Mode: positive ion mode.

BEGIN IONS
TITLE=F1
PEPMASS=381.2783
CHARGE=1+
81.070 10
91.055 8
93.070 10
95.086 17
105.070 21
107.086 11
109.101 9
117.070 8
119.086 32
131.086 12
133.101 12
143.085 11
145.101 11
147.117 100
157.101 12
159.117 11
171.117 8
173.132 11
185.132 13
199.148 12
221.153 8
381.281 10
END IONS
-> The ion is C26H37O2+. Energy setting: 27.5.
Annotated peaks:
m/z 81.070 C6H9+
m/z 91.055 C7H7+
m/z 93.070 C7H9+
m/z 95.086 C7H11+
m/z 105.070 C8H9+
m/z 107.086 C8H11+
m/z 109.101 C8H13+
m/z 117.070 C9H9+
m/z 119.086 C9H11+
m/z 131.086 C10H11+
m/z 133.101 C10H13+
m/z 143.085 C11H11+
m/z 145.101 C11H13+
m/z 147.117 C11H15+
m/z 157.101 C12H13+
m/z 159.117 C12H15+
m/z 171.117 C13H15+
m/z 173.132 C13H17+
m/z 185.132 C14H17+
m/z 199.148 C15H19+
m/z 221.153 C14H21O2+
m/z 381.281 C26H37O2+ precursor

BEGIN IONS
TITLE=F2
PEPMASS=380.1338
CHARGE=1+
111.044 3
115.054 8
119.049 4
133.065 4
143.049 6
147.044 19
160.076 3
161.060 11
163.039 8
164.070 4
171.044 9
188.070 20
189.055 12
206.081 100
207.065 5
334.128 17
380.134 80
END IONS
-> The ion is C18H22NO8+. Energy setting: 27.5.
Annotated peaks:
m/z 115.054 C9H7+
m/z 119.049 C8H7O+
m/z 133.065 C9H9O+
m/z 143.049 C10H7O+
m/z 147.044 C9H7O2+
m/z 161.060 C10H9O2+
m/z 163.039 C9H7O3+
m/z 164.070 C9H10NO2+
m/z 171.044 C11H7O2+
m/z 188.070 C11H10NO2+
m/z 189.055 C11H9O3+
m/z 206.081 C11H12NO3+
m/z 207.065 C11H11O4+
m/z 334.128 C17H20NO6+
m/z 380.134 C18H22NO8+ precursor

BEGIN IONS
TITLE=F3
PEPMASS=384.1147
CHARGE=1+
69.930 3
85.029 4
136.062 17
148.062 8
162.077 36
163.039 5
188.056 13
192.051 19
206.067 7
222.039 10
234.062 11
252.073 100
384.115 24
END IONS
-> Level 2: S-N6-succinyladenosine | C14H17N5O8 | [M+H]+ | O=C(O)CC(Nc1ncnc2c1ncn2C1OC(CO)C(O)C1O)C(=O)O. Energy setting: 27.5.
Annotated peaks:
m/z 85.029 C4H5O2+
m/z 136.062 C5H6N5+ protonated adenine
m/z 148.062 C6H6N5+
m/z 162.077 C7H8N5+
m/z 188.056 C8H6N5O+
m/z 192.051 C7H6N5O2+
m/z 206.067 C8H8N5O2+
m/z 234.062 C9H8N5O3+
m/z 252.073 C9H10N5O4+
m/z 384.115 C14H18N5O8+ precursor

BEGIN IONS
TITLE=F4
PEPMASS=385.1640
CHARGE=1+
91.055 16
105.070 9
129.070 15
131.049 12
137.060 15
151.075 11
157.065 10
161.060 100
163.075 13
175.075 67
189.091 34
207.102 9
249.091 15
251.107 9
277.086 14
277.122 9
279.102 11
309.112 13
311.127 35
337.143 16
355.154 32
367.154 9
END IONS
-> The ion is C22H25O6+. Energy setting: 27.5.
Annotated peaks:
m/z 91.055 C7H7+
m/z 105.070 C8H9+
m/z 129.070 C10H9+
m/z 131.049 C9H7O+
m/z 137.060 C8H9O2+
m/z 151.075 C9H11O2+
m/z 157.065 C11H9O+
m/z 161.060 C10H9O2+
m/z 163.075 C10H11O2+
m/z 175.075 C11H11O2+
m/z 189.091 C12H13O2+
m/z 207.102 C12H15O3+
m/z 249.091 C17H13O2+
m/z 251.107 C17H15O2+
m/z 277.122 C19H17O2+
m/z 279.102 C18H15O3+
m/z 309.112 C19H17O4+
m/z 311.127 C19H19O4+
m/z 337.143 C21H21O4+
m/z 355.154 C21H23O5+
m/z 367.154 C22H23O5+

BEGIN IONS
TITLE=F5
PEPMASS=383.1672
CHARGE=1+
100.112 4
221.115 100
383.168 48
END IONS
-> C17H28NaO8+; most likely C17H28O8 as [M+Na]+. No structure assigned. Energy setting: 27.5.
Annotated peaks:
m/z 221.115 C11H18NaO3+
m/z 383.168 C17H28NaO8+ precursor

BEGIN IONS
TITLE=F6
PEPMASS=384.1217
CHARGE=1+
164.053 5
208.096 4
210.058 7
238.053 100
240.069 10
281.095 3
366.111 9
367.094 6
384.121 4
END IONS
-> C16H22N3O6S+; most likely C16H21N3O6S as [M+H]+. No structure assigned. Energy setting: 27.5.
Annotated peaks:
m/z 164.053 C9H10NS+
m/z 208.096 C11H14NO3+
m/z 210.058 C10H12NO2S+
m/z 238.053 C11H12NO3S+
m/z 240.069 C11H14NO3S+
m/z 366.111 C16H20N3O5S+
m/z 384.121 C16H22N3O6S+ precursor

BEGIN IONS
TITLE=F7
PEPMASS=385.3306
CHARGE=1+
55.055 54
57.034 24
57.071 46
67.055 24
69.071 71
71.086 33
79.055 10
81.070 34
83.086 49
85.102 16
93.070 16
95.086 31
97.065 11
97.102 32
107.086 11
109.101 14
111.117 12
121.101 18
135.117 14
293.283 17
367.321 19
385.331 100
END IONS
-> C23H45O4+; most likely C23H44O4 as [M+H]+. No structure assigned. Energy setting: 27.5.
Annotated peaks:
m/z 55.055 C4H7+
m/z 57.034 C3H5O+
m/z 57.071 C4H9+
m/z 67.055 C5H7+
m/z 69.071 C5H9+
m/z 71.086 C5H11+
m/z 79.055 C6H7+
m/z 81.070 C6H9+
m/z 83.086 C6H11+
m/z 85.102 C6H13+
m/z 93.070 C7H9+
m/z 95.086 C7H11+
m/z 97.065 C6H9O+
m/z 97.102 C7H13+
m/z 107.086 C8H11+
m/z 109.101 C8H13+
m/z 111.117 C8H15+
m/z 121.101 C9H13+
m/z 135.117 C10H15+
m/z 293.283 C20H37O+
m/z 367.321 C23H43O3+
m/z 385.331 C23H45O4+ precursor

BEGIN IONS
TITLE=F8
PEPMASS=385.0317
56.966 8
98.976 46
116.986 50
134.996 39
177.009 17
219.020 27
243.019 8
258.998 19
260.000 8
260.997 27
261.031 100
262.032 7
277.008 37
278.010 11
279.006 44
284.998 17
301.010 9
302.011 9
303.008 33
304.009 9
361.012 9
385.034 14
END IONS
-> Unknown. Energy setting: 27.5.

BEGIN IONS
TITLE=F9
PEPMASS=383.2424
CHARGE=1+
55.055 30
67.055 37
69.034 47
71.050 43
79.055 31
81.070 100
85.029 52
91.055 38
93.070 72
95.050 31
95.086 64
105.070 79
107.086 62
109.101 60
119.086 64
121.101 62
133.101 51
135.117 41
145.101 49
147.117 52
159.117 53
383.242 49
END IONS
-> C21H35O6+; most likely C21H34O6 as [M+H]+. No structure assigned. Class: Prenol lipids. Energy setting: 27.5.
Annotated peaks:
m/z 55.055 C4H7+
m/z 67.055 C5H7+
m/z 69.034 C4H5O+
m/z 71.050 C4H7O+
m/z 79.055 C6H7+
m/z 81.070 C6H9+
m/z 85.029 C4H5O2+
m/z 91.055 C7H7+
m/z 93.070 C7H9+
m/z 95.050 C6H7O+
m/z 95.086 C7H11+
m/z 105.070 C8H9+
m/z 107.086 C8H11+
m/z 109.101 C8H13+
m/z 119.086 C9H11+
m/z 121.101 C9H13+
m/z 133.101 C10H13+
m/z 135.117 C10H15+
m/z 145.101 C11H13+
m/z 147.117 C11H15+
m/z 159.117 C12H15+
m/z 383.242 C21H35O6+ precursor

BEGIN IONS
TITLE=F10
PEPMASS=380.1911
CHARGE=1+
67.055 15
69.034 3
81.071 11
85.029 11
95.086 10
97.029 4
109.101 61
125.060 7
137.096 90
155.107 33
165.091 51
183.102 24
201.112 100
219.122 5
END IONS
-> Level 3: related to the [M+NH4]+ ion of Deoxyloganic acid (Not validated), CC1CCC2C(C(=O)O)=COC(OC3OC(CO)C(O)C(O)C3O)C12, with +H2 (+2.0157 Da). Ion C16H30NO9+, neutral C16H26O9. The scaffold is a hypothesis. Energy setting: 27.5.
Annotated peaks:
m/z 67.055 C5H7+
m/z 81.071 C6H9+
m/z 85.029 C4H5O2+
m/z 95.086 C7H11+
m/z 109.101 C8H13+
m/z 137.096 C9H13O+
m/z 155.107 C9H15O2+
m/z 165.091 C10H13O2+
m/z 183.102 C10H15O3+
m/z 201.112 C10H17O4+

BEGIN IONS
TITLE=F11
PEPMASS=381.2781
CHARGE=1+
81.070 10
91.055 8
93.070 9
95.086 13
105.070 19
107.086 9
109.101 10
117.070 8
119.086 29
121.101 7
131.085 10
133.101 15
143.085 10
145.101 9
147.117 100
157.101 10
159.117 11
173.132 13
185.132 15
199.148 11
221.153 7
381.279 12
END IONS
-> The ion is C26H37O2+. Energy setting: 27.5.
Annotated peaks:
m/z 81.070 C6H9+
m/z 91.055 C7H7+
m/z 93.070 C7H9+
m/z 95.086 C7H11+
m/z 105.070 C8H9+
m/z 107.086 C8H11+
m/z 109.101 C8H13+
m/z 117.070 C9H9+
m/z 119.086 C9H11+
m/z 121.101 C9H13+
m/z 131.085 C10H11+
m/z 133.101 C10H13+
m/z 143.085 C11H11+
m/z 145.101 C11H13+
m/z 147.117 C11H15+
m/z 157.101 C12H13+
m/z 159.117 C12H15+
m/z 173.132 C13H17+
m/z 185.132 C14H17+
m/z 199.148 C15H19+
m/z 221.153 C14H21O2+
m/z 381.279 C26H37O2+ precursor

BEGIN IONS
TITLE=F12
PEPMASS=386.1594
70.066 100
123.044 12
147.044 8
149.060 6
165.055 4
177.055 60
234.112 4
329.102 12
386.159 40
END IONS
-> Not annotated. Energy setting: 27.5.

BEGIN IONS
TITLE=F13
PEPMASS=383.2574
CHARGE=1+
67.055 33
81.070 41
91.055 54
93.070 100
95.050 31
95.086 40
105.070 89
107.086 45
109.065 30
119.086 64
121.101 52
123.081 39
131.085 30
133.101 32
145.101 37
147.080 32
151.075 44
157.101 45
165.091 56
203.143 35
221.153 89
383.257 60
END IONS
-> The ion is C25H35O3+. Energy setting: 27.5.
Annotated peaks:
m/z 67.055 C5H7+
m/z 81.070 C6H9+
m/z 91.055 C7H7+
m/z 93.070 C7H9+
m/z 95.050 C6H7O+
m/z 95.086 C7H11+
m/z 105.070 C8H9+
m/z 107.086 C8H11+
m/z 109.065 C7H9O+
m/z 119.086 C9H11+
m/z 121.101 C9H13+
m/z 123.081 C8H11O+
m/z 131.085 C10H11+
m/z 133.101 C10H13+
m/z 145.101 C11H13+
m/z 147.080 C10H11O+
m/z 151.075 C9H11O2+
m/z 157.101 C12H13+
m/z 165.091 C10H13O2+
m/z 203.143 C14H19O+
m/z 221.153 C14H21O2+
m/z 383.257 C25H35O3+ precursor

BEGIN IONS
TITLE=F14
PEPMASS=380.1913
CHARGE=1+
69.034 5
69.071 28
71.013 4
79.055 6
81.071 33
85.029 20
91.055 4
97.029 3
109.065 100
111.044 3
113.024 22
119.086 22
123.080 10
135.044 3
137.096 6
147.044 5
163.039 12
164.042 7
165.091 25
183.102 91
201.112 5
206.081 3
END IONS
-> C16H30NO9+; most likely C16H26O9 as [M+NH4]+. No structure assigned. Energy setting: 27.5.
Annotated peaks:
m/z 69.034 C4H5O+
m/z 69.071 C5H9+
m/z 71.013 C3H3O2+
m/z 79.055 C6H7+
m/z 81.071 C6H9+
m/z 85.029 C4H5O2+
m/z 109.065 C7H9O+
m/z 113.024 C5H5O3+
m/z 119.086 C9H11+
m/z 123.080 C8H11O+
m/z 137.096 C9H13O+
m/z 147.044 C9H7O2+
m/z 163.039 C9H7O3+
m/z 165.091 C10H13O2+
m/z 183.102 C10H15O3+
m/z 201.112 C10H17O4+

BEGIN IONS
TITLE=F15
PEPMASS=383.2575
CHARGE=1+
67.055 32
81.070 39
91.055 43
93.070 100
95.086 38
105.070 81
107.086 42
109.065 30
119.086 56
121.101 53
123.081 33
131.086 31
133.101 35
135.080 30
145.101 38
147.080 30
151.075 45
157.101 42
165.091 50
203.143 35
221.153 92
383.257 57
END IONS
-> C25H35O3+; most likely C25H34O3 as [M+H]+. No structure assigned. Class: Prenol lipids. Energy setting: 27.5.
Annotated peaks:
m/z 67.055 C5H7+
m/z 81.070 C6H9+
m/z 91.055 C7H7+
m/z 93.070 C7H9+
m/z 95.086 C7H11+
m/z 105.070 C8H9+
m/z 107.086 C8H11+
m/z 109.065 C7H9O+
m/z 119.086 C9H11+
m/z 121.101 C9H13+
m/z 123.081 C8H11O+
m/z 131.086 C10H11+
m/z 133.101 C10H13+
m/z 135.080 C9H11O+
m/z 145.101 C11H13+
m/z 147.080 C10H11O+
m/z 151.075 C9H11O2+
m/z 157.101 C12H13+
m/z 165.091 C10H13O2+
m/z 203.143 C14H19O+
m/z 221.153 C14H21O2+
m/z 383.257 C25H35O3+ precursor
Structure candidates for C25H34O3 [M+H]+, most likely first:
5,6-epoxy-3-hydroxy-5,6-dihydro-12'-apo-beta-caroten-12'-al, CC(C=O)=CC=CC=C(C)C=CC=C(C)C=CC12OC1(C)CC(O)CC2(C)C, p=0.25
CC(C=O)=CC=CC=C(C)C=CC=C(C)C=C=C1C(C)(C)CC(O)CC1(C)O, p=0.04
CC(C=CC=C(C)C=CC1=C(C)C(=O)C(O)CC1(C)C)=CC=CC=C(C)CO (in silico), p=0.03
something else, p=0.68

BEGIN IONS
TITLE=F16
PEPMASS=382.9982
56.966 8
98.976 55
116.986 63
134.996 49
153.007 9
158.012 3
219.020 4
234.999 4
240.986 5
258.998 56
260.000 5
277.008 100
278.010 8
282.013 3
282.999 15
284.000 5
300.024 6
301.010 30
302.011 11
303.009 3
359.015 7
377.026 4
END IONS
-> No confident match or formula. Energy setting: 27.5.

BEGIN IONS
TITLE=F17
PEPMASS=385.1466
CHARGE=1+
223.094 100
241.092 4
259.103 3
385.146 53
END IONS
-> C16H26NaO9+; most likely C16H26O9 as [M+Na]+. No structure assigned. Energy setting: 27.5.
Annotated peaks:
m/z 223.094 C10H16NaO4+
m/z 241.092 C8H17O8+
m/z 385.146 C16H26NaO9+ precursor

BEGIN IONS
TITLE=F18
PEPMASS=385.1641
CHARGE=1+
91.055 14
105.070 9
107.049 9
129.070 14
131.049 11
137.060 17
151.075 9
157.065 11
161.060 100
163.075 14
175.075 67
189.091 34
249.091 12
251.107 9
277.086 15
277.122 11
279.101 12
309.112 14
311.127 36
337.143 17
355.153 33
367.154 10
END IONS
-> The ion is C22H25O6+. Energy setting: 27.5.
Annotated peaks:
m/z 91.055 C7H7+
m/z 105.070 C8H9+
m/z 107.049 C7H7O+
m/z 129.070 C10H9+
m/z 131.049 C9H7O+
m/z 137.060 C8H9O2+
m/z 151.075 C9H11O2+
m/z 157.065 C11H9O+
m/z 161.060 C10H9O2+
m/z 163.075 C10H11O2+
m/z 175.075 C11H11O2+
m/z 189.091 C12H13O2+
m/z 249.091 C17H13O2+
m/z 251.107 C17H15O2+
m/z 277.122 C19H17O2+
m/z 279.101 C18H15O3+
m/z 309.112 C19H17O4+
m/z 311.127 C19H19O4+
m/z 337.143 C21H21O4+
m/z 355.153 C21H23O5+
m/z 367.154 C22H23O5+

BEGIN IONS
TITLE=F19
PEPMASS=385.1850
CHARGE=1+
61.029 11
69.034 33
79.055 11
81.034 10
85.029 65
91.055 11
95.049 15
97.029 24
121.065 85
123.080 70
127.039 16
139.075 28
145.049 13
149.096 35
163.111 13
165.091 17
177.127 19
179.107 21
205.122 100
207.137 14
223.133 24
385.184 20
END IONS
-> The ion is C19H29O8+. Energy setting: 27.5.
Annotated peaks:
m/z 61.029 C2H5O2+
m/z 69.034 C4H5O+
m/z 79.055 C6H7+
m/z 81.034 C5H5O+
m/z 85.029 C4H5O2+
m/z 91.055 C7H7+
m/z 95.049 C6H7O+
m/z 97.029 C5H5O2+
m/z 121.065 C8H9O+
m/z 123.080 C8H11O+
m/z 127.039 C6H7O3+
m/z 139.075 C8H11O2+
m/z 145.049 C6H9O4+
m/z 149.096 C10H13O+
m/z 163.111 C11H15O+
m/z 165.091 C10H13O2+
m/z 177.127 C12H17O+
m/z 179.107 C11H15O2+
m/z 205.122 C13H17O2+
m/z 207.137 C13H19O2+
m/z 223.133 C13H19O3+
m/z 385.184 C19H29O8+ precursor

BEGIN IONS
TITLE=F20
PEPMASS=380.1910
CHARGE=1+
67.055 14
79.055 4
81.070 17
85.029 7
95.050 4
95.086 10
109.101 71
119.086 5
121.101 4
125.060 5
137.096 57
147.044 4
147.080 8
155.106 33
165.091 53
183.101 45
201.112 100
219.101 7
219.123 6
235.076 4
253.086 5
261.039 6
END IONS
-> C16H30NO9+; most likely C16H26O9 as [M+NH4]+. No structure assigned. Energy setting: 27.5.
Annotated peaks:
m/z 67.055 C5H7+
m/z 81.070 C6H9+
m/z 85.029 C4H5O2+
m/z 95.050 C6H7O+
m/z 95.086 C7H11+
m/z 109.101 C8H13+
m/z 119.086 C9H11+
m/z 121.101 C9H13+
m/z 125.060 C7H9O2+
m/z 137.096 C9H13O+
m/z 147.080 C10H11O+
m/z 155.106 C9H15O2+
m/z 165.091 C10H13O2+
m/z 183.101 C10H15O3+
m/z 201.112 C10H17O4+
m/z 219.101 C13H15O3+
m/z 219.123 C10H19O5+

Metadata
Source given for the study: Kadsura longipedunculata
MS platform: Q Exactive
Data set: Reference metabolome of Kadsura longipedunculata, several tissues, redundant spectra removed
